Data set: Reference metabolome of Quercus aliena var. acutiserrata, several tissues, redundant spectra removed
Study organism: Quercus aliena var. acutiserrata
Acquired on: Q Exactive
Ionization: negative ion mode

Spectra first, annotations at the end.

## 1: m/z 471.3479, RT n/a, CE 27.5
57.035 1 C3H5O-
59.014 1 C2H3O2-
61.988 2
71.050 1 C4H7O-
83.051 1 C5H7O-
97.066 2 C6H9O-
139.113 2 C9H15O-
162.840 1
183.103 1 C10H15O3-
201.114 1 C10H17O4-
287.226 1
289.218 1 C19H29O2-
389.287 1
391.300 1 C28H39O- (loss of C2H8O3)
405.319 1
407.331 3 C29H43O- (loss of CH2O2 + H2O)
409.314 2
411.328 5 C28H43O2- (loss of C2H4O2)
412.333 1
427.363 4
428.362 1
451.321 3
453.338 12 C30H45O3- (loss of H2O)
454.345 2 C30H46O3-•
471.350 100 C30H47O4- (precursor)
## 2: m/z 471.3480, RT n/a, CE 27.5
57.034 2 C3H5O-
61.988 1
71.014 1 C3H3O2-
393.316 1 C28H41O- (loss of C2H6O3)
409.347 1 C29H45O- (loss of CH2O3)
411.328 1 C28H43O2- (loss of C2H4O2)
427.360 1 C29H47O2- (loss of CO2)
471.348 100 C30H47O4- (precursor)
## 3: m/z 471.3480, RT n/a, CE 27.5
405.318 1
407.331 1 C29H43O- (loss of CH2O2 + H2O)
423.331 1
451.322 1
453.338 4 C30H45O3- (loss of H2O)
454.340 1
471.348 100 C30H47O4- (precursor)
## 4: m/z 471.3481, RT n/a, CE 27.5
59.014 1 C2H3O2-
60.993 1 CHO3-
61.988 1
71.050 1
85.066 6 C5H9O-
111.082 1
139.113 1 C9H15O-
152.996 1
237.187 1
313.254 1
393.316 1 C28H41O- (loss of C2H6O3)
409.350 1
411.327 16 C28H43O2- (loss of C2H4O2)
412.329 2
425.342 1 C29H45O2- (loss of CH2O2)
427.359 3 C29H47O2- (loss of CO2)
453.338 2 C30H45O3- (loss of H2O)
455.319 1
471.348 100 C30H47O4- (precursor)
## 5: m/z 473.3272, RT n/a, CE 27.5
57.035 1 C3H5O-
69.035 1 C4H5O-
429.338 3 C28H45O3- (loss of CO2)
473.327 100 C29H45O5- (precursor)
## 6: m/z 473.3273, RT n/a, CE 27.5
57.035 7 C3H5O-
59.014 8 C2H3O2-
60.993 1 CHO3-
61.988 1
69.035 1 C4H5O-
71.050 1 C4H7O-
83.050 1 C5H7O-
125.097 1 C8H13O-
331.263 1
379.265 1 C26H35O2- (loss of C3H10O3)
381.283 1
383.257 1
393.314 2
395.298 1
397.274 4 C26H37O3- (loss of C3H8O2)
399.291 5 C26H39O3- (loss of C3H6O2)
411.332 2
413.306 8 C27H41O3- (loss of C2H4O2)
414.307 1
427.318 1
429.339 8 C28H45O3- (loss of CO2)
430.340 1
455.319 1
473.325 100 C29H45O5- (precursor)
## 7: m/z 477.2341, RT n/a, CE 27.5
59.014 100 C2H3O2-
61.988 25
71.014 22 C3H3O2-
73.030 7 C3H5O2-
83.014 3
85.030 9 C4H5O2-
89.025 11 C3H5O3-
101.025 16 C4H5O3-
113.025 10 C5H5O3-
139.113 16 C9H15O-
151.004 6
161.046 14 C6H9O5-
181.124 6 C11H17O2-
183.103 20 C10H15O3-
300.999 6
301.035 18
345.192 8 C17H29O7-
417.249 23
459.225 4 C22H35O10- (loss of H2O)
477.234 94 C22H37O11- (precursor)
## 8: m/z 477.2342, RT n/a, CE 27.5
57.035 3
59.014 88 C2H3O2-
61.988 15
71.014 22 C3H3O2-
73.030 5 C3H5O2-
83.014 3
85.030 9 C4H5O2-
89.025 6 C3H5O3-
99.009 3
101.025 16 C4H5O3-
113.025 9 C5H5O3-
119.035 3
139.113 21 C9H15O-
151.004 3
161.046 10 C6H9O5-
181.124 8 C11H17O2-
183.103 25 C10H15O3-
225.114 4 C12H17O4-
301.000 4
301.036 10
417.250 29
459.224 6 C22H35O10- (loss of H2O)
477.234 100 C22H37O11- (precursor)
## 9: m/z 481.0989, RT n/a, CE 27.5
59.014 20 C2H3O2-
61.988 17
71.014 14 C3H3O2-
89.025 10 C3H5O3-
96.960 6
101.024 9 C4H5O3-
107.014 5
109.030 5 C6H5O2-
113.025 5 C5H5O3-
123.009 17
123.045 15 C7H7O2-
125.025 41 C6H5O3-
126.995 6
139.004 8
140.012 5 C6H4O4-•
151.004 13
152.012 7 C7H4O4-•
153.019 6 C7H5O4-
166.027 6 C8H6O4-•
167.035 29 C8H7O4-
168.007 13 C7H4O5-•
169.014 46 C7H5O5-
182.994 5
183.030 8 C8H7O5-
193.014 6 C9H5O5-
197.118 5
209.046 27 C10H9O5-
211.025 24 C9H7O6-
212.028 7
213.030 8
271.047 8 C11H11O8-
272.049 9
273.051 13
283.103 11
313.056 6
481.097 100 C21H21O13- (precursor)
## 10: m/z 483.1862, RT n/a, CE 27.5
59.014 22 C2H3O2-
61.988 8
71.014 13 C3H3O2-
73.029 5 C3H5O2-
83.014 3 C4H3O2-
85.030 10 C4H5O2-
89.025 3 C3H5O3-
95.014 4 C5H3O2-
99.009 3 C4H3O3-
101.025 12 C4H5O3-
108.022 55 C6H4O2-•
109.030 65 C6H5O2-
113.025 6 C5H5O3-
123.009 3
131.035 8 C5H7O4-
152.012 60 C7H4O4-•
153.020 40 C7H5O4-
161.046 4 C6H9O5-
291.181 18
315.073 7 C13H15O9-
357.083 13 C15H17O10-
423.224 16
465.177 3 C23H29O10- (loss of H2O)
483.187 100 C23H31O11- (precursor)
## 11: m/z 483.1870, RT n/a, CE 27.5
59.014 4 C2H3O2-
61.988 1
67.019 1 C4H3O-
69.035 1
71.014 3 C3H3O2-
73.029 1
79.019 1 C5H3O-
83.014 1
85.030 1 C4H5O2-
89.025 1 C3H5O3-
95.014 2 C5H3O2-
97.030 1
101.025 2 C4H5O3-
107.014 3
111.009 3 C5H3O3-
113.025 1 C5H5O3-
123.009 15
124.017 1
125.025 17 C6H5O3-
127.004 1 C5H3O4-
136.988 1
139.004 4
140.012 4 C6H4O4-•
141.020 2 C6H5O4-
151.004 10
153.019 1
168.007 4 C7H4O5-•
169.014 23 C7H5O5-
170.018 1
177.041 3 C6H9O6-
211.025 3 C9H7O6-
271.047 2 C11H11O8-
313.056 1 C13H13O9-
329.051 1
483.187 100 C23H31O11- (precursor)
## 12: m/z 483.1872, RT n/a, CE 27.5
59.014 4 C2H3O2-
61.988 9
67.019 1
71.014 4 C3H3O2-
72.993 1
73.030 2 C3H5O2-
79.019 1 C5H3O-
83.014 1 C4H3O2-
85.030 2 C4H5O2-
95.014 1 C5H3O2-
97.030 1
99.009 1
101.025 3 C4H5O3-
107.014 3
109.030 1
111.009 2 C5H3O3-
113.025 2 C5H5O3-
123.009 13
125.025 14 C6H5O3-
127.004 1 C5H3O4-
136.988 1
137.025 1 C7H5O3-
139.004 4
140.012 3 C6H4O4-•
141.020 2 C6H5O4-
151.004 10
151.077 2 C9H11O2-
153.019 1 C7H5O4-
168.007 3 C7H4O5-•
169.014 19 C7H5O5-
170.018 1
211.024 1 C9H7O6-
271.047 1 C11H11O8-
306.077 1
313.057 1 C13H13O9-
483.187 100 C23H31O11- (precursor)
## 13: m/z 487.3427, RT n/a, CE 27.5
70.034 1
71.050 1 C4H7O-
205.160 1 C14H21O-
375.269 1 C27H35O-
377.285 1 C27H37O-
391.300 1 C28H39O- (loss of C2H8O4)
393.317 1 C28H41O- (loss of C2H6O4)
405.320 1
407.333 5 C29H43O- (loss of CH4O4)
408.338 1
423.327 2 C29H43O2- (loss of CH2O2 + H2O)
425.343 7 C29H45O2- (loss of CH2O3)
426.346 1
427.321 1 C28H43O3- (loss of C2H4O2)
437.305 1 C29H41O3- (loss of CH6O2)
439.320 1
441.337 2 C29H45O3- (loss of CH2O2)
443.354 1 C29H47O3- (loss of CO2)
457.331 1
467.315 1
469.332 11 C30H45O4- (loss of H2O)
470.333 2
487.343 100 C30H47O5- (precursor)
## 14: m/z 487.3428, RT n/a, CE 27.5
59.014 1
61.988 1
69.901 2
135.082 1 C9H11O-
355.321 1 C22H43O3-
377.249 3
378.253 1
383.332 9 C27H43O-
384.336 1
393.280 5 C27H37O2- (loss of C3H10O3)
399.365 1
409.311 13 C28H41O2- (loss of C2H6O3)
410.248 3
410.309 2
425.342 26 C29H45O2- (loss of CH2O3)
426.346 5
443.353 7 C29H47O3- (loss of CO2)
444.357 1
469.330 3
487.342 100 C30H47O5- (precursor)
## 15: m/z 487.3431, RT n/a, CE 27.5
377.284 1 C27H37O-
393.317 2 C28H41O- (loss of C2H6O4)
423.328 1 C29H43O2- (loss of CH2O2 + H2O)
487.343 100 C30H47O5- (precursor)
## 16: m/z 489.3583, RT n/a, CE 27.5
59.014 1 C2H3O2-
61.988 1
395.297 1 C27H39O2- (loss of C3H10O3)
411.327 1 C28H43O2- (loss of C2H6O3)
413.343 1 C28H45O2- (loss of C2H4O3)
425.344 1 C29H45O2- (loss of CH2O2 + H2O)
441.339 1 C29H45O3- (loss of CH4O2)
443.353 3 C29H47O3- (loss of CH2O2)
489.359 100 C30H49O5- (precursor)
## 17: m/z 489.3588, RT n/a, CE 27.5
60.993 37 CHO3-
61.988 6
85.066 4 C5H9O-
355.300 19 C25H39O-
356.304 2
411.327 14 C28H43O2- (loss of C2H6O3)
412.330 2
427.357 52 C29H47O2- (loss of CH2O3)
428.361 7
445.370 3 C29H49O3- (loss of CO2)
471.349 14 C30H47O4- (loss of H2O)
472.353 2
489.359 100 C30H49O5- (precursor)
## 18: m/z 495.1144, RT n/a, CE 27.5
59.014 12 C2H3O2-
61.988 3
71.014 5 C3H3O2-
101.025 3
107.014 5
109.030 6 C6H5O2-
109.066 3
119.051 4 C8H7O-
121.030 5 C7H5O2-
123.009 6
125.025 29 C6H5O3-
135.045 5 C8H7O2-
137.025 5 C7H5O3-
137.061 27 C8H9O2-
151.004 6
168.007 3
169.015 41 C7H5O5-
181.051 85 C9H9O4-
182.054 3
313.057 19 C13H13O9-
319.037 3
343.104 13 C15H19O9-
447.128 3
495.113 100 C22H23O13- (precursor)

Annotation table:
1 (471.3479): Ion formula C30H47O4-; adduct and structure open. Confidence 1.00.
2 (471.3480): Ion formula C30H47O4-; adduct and structure open. Confidence 0.99.
3 (471.3480): Ion formula C30H47O4-; adduct and structure open. Likely class: Prenol lipids. Confidence 1.00.
4 (471.3481): Ion formula C30H47O4-; adduct and structure open.
5 (473.3272): Ion formula C29H45O5-; adduct and structure open. Likely class: Steroids and steroid derivatives.
6 (473.3273): Ion formula C29H45O5-; adduct and structure open. Confidence 0.99.
7 (477.2341): Ion formula C22H37O11-; adduct and structure open. Confidence 0.96.
8 (477.2342): Ion formula C22H37O11-; adduct and structure open.
9 (481.0989): Ion formula C21H21O13-; adduct and structure open.
10 (483.1862): Ion formula C23H31O11-; adduct and structure open. Confidence 0.97.
11 (483.1870): C23H31O11-; most likely C23H32O11 as [M-H]-. No structure assigned. Confidence 1.00.
Candidates for C23H32O11 [M-H]-, with the chance of each: CC(C)(O)C1CC=C(COC2OC(COC(=O)c3cc(O)c(O)c(O)c3)C(O)C(O)C2O)CC1 0.10; CC1(C)OC2(C)CCC1CC2OC1OC(COC(=O)c2cc(O)c(O)c(O)c2)C(O)C(O)C1O 0.06; not listed 0.84
12 (483.1872): Ion formula C23H31O11-; adduct and structure open.
13 (487.3427): Ion formula C30H47O5-; adduct and structure open. Likely class: Prenol lipids.
14 (487.3428): Ion formula C30H47O5-; adduct and structure open. Confidence 1.00.
15 (487.3431): Ion formula C30H47O5-; adduct and structure open. Confidence 0.99.
16 (489.3583): Ion formula C30H49O5-; adduct and structure open. Confidence 1.00.
17 (489.3588): Ion formula C30H49O5-; adduct and structure open. Confidence 0.98.
18 (495.1144): Ion formula C22H23O13-; adduct and structure open. Confidence 1.00.
